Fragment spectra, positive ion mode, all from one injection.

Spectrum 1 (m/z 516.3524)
Weak, ≤ 10 %: m/z 93.0698 [C7H9+] / 247.2052 [C17H27O+]
Medium, 10–30 %: m/z 85.1011 [C6H13+] / 89.0596 / 95.0852 [C7H11+] / 104.1068 / 133.0857 / 135.0802 [C9H11O+] / 147.0650 [C6H11O4+] / 147.0802 [C10H11O+] / 149.0958 [C10H13O+] / 165.0909 [C10H13O2+] / 179.1061 [C11H15O2+] / 209.1169 [C12H17O3+] / 221.1165 [C13H17O3+] / 291.2310 [C19H31O2+] / 373.1852 [C18H29O8+]
Strong, > 30 %: m/z 87.0440 [C4H7O2+] / 103.0388 [C4H7O3+] / 121.0646 [C8H9O+] / 131.0700 [C6H11O3+] / 241.1427 [C13H21O4+]
What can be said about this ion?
Composition C27H50NO8+; not identified further. Retention time: 10.6 min.

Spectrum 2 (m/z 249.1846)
Weak, ≤ 10 %: m/z 175.1473 [C13H19+ loss of C3H6O2]
Medium, 10–30 %: m/z 81.0697 [C6H9+] / 93.0696 [C7H9+] / 95.0854 [C7H11+] / 105.0696 [C8H9+] / 107.0852 [C8H11+] / 109.1011 [C8H13+] / 119.0852 [C9H11+] / 121.1011 / 123.0803 [C8H11O+] / 123.1163 [C9H15+] / 133.1010 / 135.1164 [C10H15+] / 147.1163 [C11H15+] / 161.0960 [C11H13O+ loss of C5H12O] / 161.1321 [C12H17+ loss of C4H8O2] / 175.1116 [C12H15O+ loss of C4H10O] / 189.1636 [C14H21+ loss of C2H4O2] / 193.1212 [C12H17O2+ loss of C4H8] / 231.1379 / 231.1738 [C16H23O+ loss of H2O]
Strong, > 30 %: m/z 249.1842 [precursor]
Annotation?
Composition C16H25O2+; not identified further. Retention time: 10.7 min.

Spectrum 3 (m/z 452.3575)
Weak, ≤ 10 %: m/z 83.0855 [C6H11+] / 147.1014 [C7H15O3+]
Medium, 10–30 %: m/z 75.0442 [C3H7O2+] / 81.0699 [C6H9+] / 87.0440 [C4H7O2+] / 89.0596 [C4H9O2+] / 95.0854 [C7H11+] / 109.1009 [C8H13+] / 121.0858 / 131.0701 [C6H11O3+] / 133.0858 / 147.0648 [C6H11O4+] / 207.1222 [C9H19O5+] / 235.1169 [C10H19O6+] / 417.2986 / 435.3310 [C23H47O7+ loss of NH3] / 452.3518 [precursor]
Strong, > 30 %: m/z 85.1011 [C6H13+] / 103.0388 [C4H7O3+] / 103.0752 [C5H11O2+] / 129.0907 [C7H13O2+] / 253.1276 [C10H21O7+]
Identity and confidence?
Ion C23H50NO7+, likely [M+NH4]+ of C23H46O7; structure open. Retention time: 10.7 min.
Structure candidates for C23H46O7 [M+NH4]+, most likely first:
- CCCCCCCCCCCCCOC(=O)COCCOCCOCCOCCO (42%)
- CCCCCCCCCCCCCOCCOCCOCCOCCOCC(=O)O (5%)
- none of these (53%)

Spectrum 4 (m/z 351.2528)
Medium, 10–30 %: m/z 93.0697 [C7H9+] / 119.0854 [C9H11+] / 125.0957 [C8H13O+] / 133.1008 / 135.1163 [C10H15+] / 137.0958 [C9H13O+] / 147.1164 [C11H15+] / 201.1632 [C15H21+] / 283.2048 [C20H27O+ loss of CH8O3] / 301.2149 [C20H29O2+ loss of CH6O2] / 315.2313 [C21H31O2+ loss of 2 H2O] / 333.2784 / 351.2492 [precursor]
Strong, > 30 %: m/z 81.0699 [C6H9+] / 95.0854 [C7H11+] / 107.0853 [C8H11+] / 109.1010 [C8H13+] / 121.1009 / 123.1165 [C9H15+] / 149.1323 [C11H17+] / 213.1109 [C11H17O4+] / 333.2426 [C21H33O3+ loss of H2O]
What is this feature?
Ion C21H35O4+, likely [M+H]+ of C21H34O4; structure open. Class: Prenol lipids. Retention time: 10.8 min.

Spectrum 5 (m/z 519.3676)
Medium, 10–30 %: m/z 81.0699 [C6H9+] / 85.0649 [C5H9O+] / 93.0698 [C7H9+] / 105.0698 [C8H9+] / 107.0853 [C8H11+] / 109.1010 [C8H13+] / 121.1010 / 133.1009 / 135.1166 [C10H15+] / 145.1010 / 167.1064 [C10H15O2+] / 175.1475 [C13H19+] / 195.1012 [C11H15O3+] / 519.3730 [precursor]
Strong, > 30 %: m/z 95.0854 [C7H11+] / 119.0854 [C9H11+] / 159.1165 / 161.1322 [C12H17+] / 201.1634 [C15H21+] / 219.1741 [C15H23O+] / 251.1636 [C15H23O3+] / 487.3449
Annotation?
Tentative composition C31H51O6+. Retention time: 10.8 min.

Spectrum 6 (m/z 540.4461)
Weak, ≤ 10 %: m/z 81.0699 / 85.0647 [C5H9O+] / 91.0752 [C4H11O2+] / 95.0854 [C7H11+] / 97.1010 / 103.0388 [C4H7O3+] / 103.0752 [C5H11O2+] / 109.1010 [C8H13+] / 114.0913 / 127.1115 [C8H15O+] / 129.1271 / 133.0855 / 143.1064 [C8H15O2+] / 447.3465 / 523.4217
Medium, 10–30 %: m/z 89.0596 / 163.1327 [C8H19O3+] / 217.1795 [C12H25O3+] / 235.1898 [C12H27O4+] / 289.2364 [C16H33O4+] / 307.2467 [C16H35O5+]
Strong, > 30 %: m/z 145.1220 [C8H17O2+]
Annotation?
Ion C28H62NO8+, likely [M+NH4]+ of C28H58O8; structure open. Class: Organooxygen compounds. Retention time: 10.8 min.
Structure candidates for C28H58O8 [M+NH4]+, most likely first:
- Poly THF n7, OCCCCOCCCCOCCCCOCCCCOCCCCOCCCCOCCCCO (23%)
- none of these (77%)

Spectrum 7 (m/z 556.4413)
Weak, ≤ 10 %: m/z 147.1163 [C11H15+] / 149.1322 [C11H17+]
Medium, 10–30 %: m/z 81.0699 [C6H9+] / 85.1011 [C6H13+] / 93.0698 [C7H9+] / 95.0854 [C7H11+] / 97.1012 [C7H13+] / 103.0753 [C5H11O2+] / 105.0700 [C8H9+] / 107.0854 [C8H11+] / 109.1010 [C8H13+] / 115.0752 [C6H11O2+] / 121.1010 / 123.1165 [C9H15+] / 145.1009 / 175.1326 [C9H19O3+] / 177.1121 [C8H17O4+] / 539.4133 [C28H59O9+ loss of NH3]
Strong, > 30 %: m/z 89.0596 [C4H9O2+] / 117.0909 [C6H13O2+] / 131.0701 [C6H11O3+] / 133.0857
Which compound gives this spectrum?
Ion C28H62NO9+, likely [M+NH4]+ of C28H58O9; structure open. Retention time: 10.8 min.
Structure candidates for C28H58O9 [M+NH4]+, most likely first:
- Octaethylene glycol monododecyl ether, CCCCCCCCCCCCOCCOCCOCCOCCOCCOCCOCCOCCO (24%)
- none of these (76%)

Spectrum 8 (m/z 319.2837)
Weak, ≤ 10 %: m/z 81.0699 [C6H9+] / 83.0855 [C6H11+] / 95.0853 [C7H11+] / 97.1010 [C7H13+] / 99.1166 [C7H15+] / 103.0751 [C5H11O2+] / 107.0852 / 109.1010 [C8H13+] / 111.1166 / 121.0859 / 121.1008 / 133.0857 / 141.1634 [C10H21+] / 179.1275 [C8H19O4+] / 301.2163
Medium, 10–30 %: m/z 117.0908 [C6H13O2+] / 151.0963 [C6H15O4+]
Strong, > 30 %: m/z 85.1011 [C6H13+] / 89.0596
Annotation?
Ion C18H39O4+, likely [M+H]+ of C18H38O4; structure open. Class: Organooxygen compounds. Retention time: 10.9 min.
Structure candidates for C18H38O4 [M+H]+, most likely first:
- Triethylene Glycol Monododecyl Ether, CCCCCCCCCCCCOCCOCCOCCO (18%)
- 2-[2-[2-(3-methylundecoxy)ethoxy]ethoxy]ethanol, CCCCCCCCC(C)CCOCCOCCOCCO (4%)
- none of these (78%)

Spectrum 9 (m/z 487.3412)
Medium, 10–30 %: m/z 81.0699 [C6H9+] / 93.0697 [C7H9+] / 105.0697 [C8H9+] / 107.0853 [C8H11+] / 109.1010 [C8H13+] / 133.1008 / 135.1165 [C10H15+] / 145.1009 / 147.1165 [C11H15+] / 173.1322 / 175.1479 / 177.0906 [C11H13O2+]
Strong, > 30 %: m/z 95.0854 [C7H11+] / 119.0853 [C9H11+] / 121.1009 / 159.1166 / 161.1322 [C12H17+] / 167.1064 [C10H15O2+] / 195.1011 [C11H15O3+] / 201.1633 [C15H21+] / 219.1740 [C15H23O+] / 251.1635 [C15H23O3+]
Identity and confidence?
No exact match. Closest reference: Asiatic Acid, CC1CCC2(C(=O)O)CCC3(C)C(=CCC4C5(C)CC(O)C(O)C(C)(CO)C5CCC43C)C2C1C ([M+H-H2O]+ 471.3469), shifted by +15.9949 (+O). (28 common, 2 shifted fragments) That gives C30H47O5+. The formula is firmer than the structure. Retention time: 10.9 min.

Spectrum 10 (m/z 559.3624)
Medium, 10–30 %: m/z 81.0699 [C6H9+] / 93.0697 [C7H9+] / 105.0698 [C8H9+] / 107.0854 [C8H11+] / 109.0646 [C7H9O+] / 109.1012 [C8H13+] / 119.0854 [C9H11+] / 121.1009 / 123.0805 [C8H11O+] / 123.1166 [C9H15+] / 133.1013 / 135.1164 [C10H15+] / 137.0957 [C9H13O+] / 145.1010 / 147.1167 [C11H15+] / 163.0750 [C10H11O2+] / 175.1479 [C13H19+]
Strong, > 30 %: m/z 95.0855 [C7H11+] / 317.2104 [C20H29O3+] / 343.1896 [C21H27O4+] / 457.2946 [C28H41O5+] / 559.3642 [precursor]
Which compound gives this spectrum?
Composition C33H51O7+; not identified further. Retention time: 10.9 min.

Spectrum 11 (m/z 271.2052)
Weak, ≤ 10 %: m/z 81.0699 [C6H9+] / 95.0853 [C7H11+] / 97.1009 [C7H13+] / 107.0853 [C8H11+] / 109.1010 [C8H13+] / 121.1009 / 133.0647 [C9H9O+] / 133.1009 / 145.1006 / 147.0800 [C10H11O+] / 149.0958 [C10H13O+] / 159.0802 [C11H11O+] / 159.1164 / 187.1108 [C13H15O+ loss of C6H12] / 197.1321 [C15H17+ loss of C4H10O] / 201.1269 [C14H17O+ loss of C5H10] / 215.1426 [C15H19O+ loss of C4H8] / 229.1584 [C16H21O+ loss of C3H6] / 253.1945 [C19H25+ loss of H2O]
Medium, 10–30 %: m/z 175.1114 [C12H15O+ loss of C7H12] / 189.1269 [C13H17O+ loss of C6H10]
Strong, > 30 %: m/z 271.2048 [precursor]
What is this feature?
Composition C19H27O+; not identified further. Retention time: 11.0 min.

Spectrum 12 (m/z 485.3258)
Medium, 10–30 %: m/z 81.0698 [C6H9+] / 93.0696 [C7H9+] / 105.0699 [C8H9+] / 107.0854 [C8H11+] / 119.0852 [C9H11+] / 121.1010 / 123.0798 [C8H11O+] / 123.1167 [C9H15+] / 133.1009 / 135.1162 [C10H15+] / 145.1006 / 147.1166 [C11H15+] / 149.0957 [C10H13O+] / 149.1326 [C11H17+] / 157.1006 [C12H13+] / 159.1168 / 187.1479 [C14H19+] / 235.1682 [C15H23O2+] / 467.3080
Strong, > 30 %: m/z 95.0854 [C7H11+] / 109.1010 [C8H13+] / 485.3243 [precursor]
Annotation?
Composition C30H45O5+; not identified further. Class: Prenol lipids. Retention time: 11.0 min.

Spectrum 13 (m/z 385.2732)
Medium, 10–30 %: m/z 81.0699 [C6H9+] / 95.0853 [C7H11+] / 107.0853 [C8H11+] / 109.1010 [C8H13+] / 119.0853 [C9H11+] / 121.1009 / 125.0958 [C8H13O+] / 135.0801 [C9H11O+] / 135.1164 [C10H15+] / 139.0750 [C8H11O2+] / 145.1010 / 149.0958 [C10H13O+] / 159.1166 / 163.1113 [C11H15O+] / 173.1321 [C13H17+] / 191.1426 [C13H19O+] / 195.1012 [C11H15O3+] / 201.1268 [C14H17O+] / 367.2625 [C25H35O2+ loss of H2O] / 385.2716 [precursor]
Strong, > 30 %: m/z 147.1164 [C11H15+] / 219.1376 [C14H19O2+]
What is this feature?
Composition C25H37O3+; not identified further. Retention time: 11.0 min.

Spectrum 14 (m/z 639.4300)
Weak, ≤ 10 %: m/z 81.0699 [C6H9+] / 119.0856 [C9H11+] / 125.0958 [C8H13O+] / 133.1008
Medium, 10–30 %: m/z 86.0964 [C5H12N+] / 95.0854 [C7H11+] / 107.0854 [C8H11+] / 109.1010 [C8H13+] / 147.1164 [C11H15+] / 228.1592 [C12H22NO3+] / 283.2619 [C18H35O2+] / 284.2660 / 285.2162 [C15H29N2O3+] / 299.2317 [C16H31N2O3+] / 311.2925 / 312.2963 / 327.2275 [C17H31N2O4+] / 527.1870 / 583.2468
Strong, > 30 %: m/z 100.1119 [C6H14N+] / 611.4374 [C32H59N4O7+ loss of CO] / 639.4229
What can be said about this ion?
Ion C33H59N4O8+, likely [M+H]+ of C33H58N4O8; structure open. Class: Peptidomimetics. Retention time: 11.0 min.
Structure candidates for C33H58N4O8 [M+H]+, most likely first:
- Sporidesmolide-I, CC(C)CC1N=C(O)C(C(C)C)N=C(O)C(C(C)C)OC(=O)C(CC(C)C)N(C)C(=O)C(C(C)C)N=C(O)C(C(C)C)OC1=O (7%)
- CC(C)CC1NC(=O)C(C(C)C)NC(=O)CC(C)COC(=O)C(CC(C)C)N(C)C(=O)C(C(C)C)NC(=O)C(C(C)C)OC1=O (6%)
- none of these (87%)

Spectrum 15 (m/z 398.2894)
Weak, ≤ 10 %: m/z 81.0699 [C6H9+] / 93.0695 [C7H9+] / 95.0854 [C7H11+] / 97.1010 / 105.0697 / 107.0854 / 109.1010 [C8H13+] / 121.0645 [C8H9O+] / 121.1008 / 123.1163 [C9H15+] / 133.0645 [C9H9O+] / 135.0801 [C9H11O+] / 137.1320 / 165.0905 [C10H13O2+] / 331.2624 / 366.2432 / 380.2625
Medium, 10–30 %: m/z 85.1011 [C6H13+] / 149.0959 [C10H13O+] / 177.0907 [C11H13O2+]
Strong, > 30 %: m/z 117.0543 [C5H9O3+] / 255.1220 [C13H19O5+]
What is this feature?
Ion C22H40NO5+, likely [M+NH4]+ of C22H36O5; structure open. Retention time: 11.0 min.

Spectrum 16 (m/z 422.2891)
Medium, 10–30 %: m/z 75.0441 [C3H7O2+] / 81.0699 [C6H9+] / 93.0696 [C7H9+] / 99.0801 [C6H11O+] / 107.0853 [C8H11+] / 121.1009 / 123.1168 [C9H15+] / 133.1007 / 135.1164 [C10H15+] / 147.1163 [C11H15+] / 149.0232 [C8H5O3+] / 149.1323 [C11H17+] / 326.2678 [C19H36NO3+ loss of C5H4O2] / 387.2883 / 404.2561 [C24H36O5+•]
Strong, > 30 %: m/z 95.0853 [C7H11+] / 109.1010 [C8H13+] / 113.0959 [C7H13O+] / 127.1115 [C8H15O+] / 277.2154 [C18H29O2+] / 294.2418 [C18H32NO2+] / 309.2413 [C19H33O3+]
Identity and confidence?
Composition C24H40NO5+; not identified further. Retention time: 11.0 min.

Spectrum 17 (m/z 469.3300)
Medium, 10–30 %: m/z 109.0647 [C7H9O+] / 173.1323 [C13H17+] / 433.3151
Strong, > 30 %: m/z 81.0699 [C6H9+] / 93.0696 [C7H9+] / 95.0853 [C7H11+] / 105.0697 [C8H9+] / 107.0853 [C8H11+] / 109.1010 [C8H13+] / 119.0852 [C9H11+] / 121.1010 / 123.1164 [C9H15+] / 133.1008 / 135.1166 [C10H15+] / 145.1007 / 147.1165 [C11H15+] / 157.1011 [C12H13+] / 159.1165 / 161.1322 [C12H17+] / 175.1479 [C13H19+] / 177.1630 [C13H21+] / 451.3264
Best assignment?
C30H44O4, [M+H]+: CC1(C(=O)O)CCC2(C)CCC3(C)C(=C2C1)CC(=O)C1C2(C)CCC(=O)C(C)(C)C2CCC13C or an isomer (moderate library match). Retention time: 11.0 min.

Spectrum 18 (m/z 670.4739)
Weak, ≤ 10 %: m/z 89.0597 / 95.0854 [C7H11+] / 109.1008 / 145.1012 / 145.1216 [C8H17O2+] / 146.1175 [C7H16NO2+] / 214.1434 / 285.2164 [C15H29N2O3+] / 299.2318 [C16H31N2O3+] / 327.2277 [C17H31N2O4+] / 409.2679 / 454.3257 [C24H44N3O5+] / 458.3206 / 472.3351
Medium, 10–30 %: m/z 228.1590 [C12H22NO3+] / 313.2472 [C17H33N2O3+] / 341.2429 [C18H33N2O4+]
Strong, > 30 %: m/z 86.0963 [C5H12N+] / 100.1118 [C6H14N+] / 625.4517 [C33H61N4O7+ loss of CH3NO] / 653.4469 [C34H61N4O8+ loss of NH3]
Best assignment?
Ion C34H64N5O8+, likely [M+NH4]+ of C34H60N4O8; structure open. Class: Peptidomimetics. Retention time: 11.0 min.

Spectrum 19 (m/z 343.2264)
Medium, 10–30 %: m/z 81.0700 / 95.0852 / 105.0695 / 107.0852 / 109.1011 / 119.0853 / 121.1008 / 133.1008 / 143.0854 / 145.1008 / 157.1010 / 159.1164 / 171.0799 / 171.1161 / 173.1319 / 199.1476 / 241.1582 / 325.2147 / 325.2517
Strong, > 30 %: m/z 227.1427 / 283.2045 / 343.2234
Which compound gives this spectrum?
No annotation. Retention time: 11.0 min.

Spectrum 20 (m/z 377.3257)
Medium, 10–30 %: m/z 83.0854 [C6H11+] / 89.0595 / 93.0695 [C7H9+] / 97.1010 [C7H13+] / 105.0696 [C8H9+] / 107.0853 [C8H11+] / 117.0907 [C6H13O2+] / 119.0852 [C9H11+] / 121.1008 / 123.1166 [C9H15+] / 133.0857 / 133.1007 / 135.1166 [C10H15+] / 147.1165 [C11H15+] / 149.1322 [C11H17+] / 163.1478 [C12H19+] / 341.2841 / 359.2938
Strong, > 30 %: m/z 81.0699 [C6H9+] / 85.1011 [C6H13+] / 95.0853 [C7H11+] / 109.1010 [C8H13+]
What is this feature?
Ion C21H45O5+, likely [M+H]+ of C21H44O5; structure open. Retention time: 11.1 min.
